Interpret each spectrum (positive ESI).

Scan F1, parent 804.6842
mz[184.0720]=12
mz[369.3524]=18 "C27H45+"
mz[505.3923]=5
mz[507.4106]=3
mz[531.4108]=4
mz[670.6235]=7 "C41H85NO3P+"
mz[742.5500]=8
mz[744.4713]=3
mz[744.5068]=10
mz[744.5333]=7
mz[744.5812]=5
mz[787.5344]=3
mz[787.6251]=9
mz[804.6755]=100
Assignment: ether phosphatidylcholine; PC O-38:0; C46H94NO7P; [M+H]+. Only the total of carbons and double bonds is known. It comes off at 8.6 min.

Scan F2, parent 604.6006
mz[217.0155]=2
mz[224.2358]=3
mz[236.2366]=26 "C16H30N+"
mz[236.2715]=2
mz[250.2458]=2
mz[254.2454]=5
mz[263.1642]=2
mz[264.2669]=13 "C18H34N+"
mz[411.0458]=1
mz[441.3254]=2
mz[574.5961]=6 "C39H76NO+"
mz[586.5703]=2
mz[586.6001]=7
mz[604.6028]=100 "C40H78NO2+ precursor"
Assignment: [M+H-H2O]+ of Cer 40:1;O2, C40H79NO3 (rule-based lipid annotation). It comes off at 8.6 min.

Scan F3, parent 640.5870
mz[339.2889]=50 "C21H39O3+"
mz[341.3050]=58 "C21H41O3+"
mz[605.5480]=100 "C39H73O4+"
mz[623.5605]=7 "C39H75O5+"
mz[640.5844]=36 "C39H78NO5+ precursor"
Assignment: [M+NH4]+ of DG 18:0_18:1, C39H74O5 (rule-based lipid annotation). It comes off at 8.5 min.

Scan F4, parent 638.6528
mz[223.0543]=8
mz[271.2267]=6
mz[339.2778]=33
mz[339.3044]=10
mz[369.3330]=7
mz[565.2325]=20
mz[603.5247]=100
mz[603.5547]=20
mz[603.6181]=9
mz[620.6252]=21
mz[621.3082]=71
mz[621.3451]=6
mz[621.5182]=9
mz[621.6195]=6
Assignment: Unassigned. It comes off at 8.6 min.

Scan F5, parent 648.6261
mz[252.2683]=5 "C17H34N+"
mz[264.2690]=47 "C18H34N+"
mz[282.2790]=7 "C18H36NO+"
mz[612.6043]=12 "C42H78NO+"
mz[630.6160]=100 "C42H80NO2+"
mz[648.6267]=23 "C42H82NO3+ precursor"
Assignment: Head-group and chain ions give ceramide: Cer 18:1;O2/24:1, C42H81NO3, [M+H]+. Double-bond positions are not determined. It comes off at 8.5 min.

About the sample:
Method: positive ion mode
Run type: pooled QC
Project: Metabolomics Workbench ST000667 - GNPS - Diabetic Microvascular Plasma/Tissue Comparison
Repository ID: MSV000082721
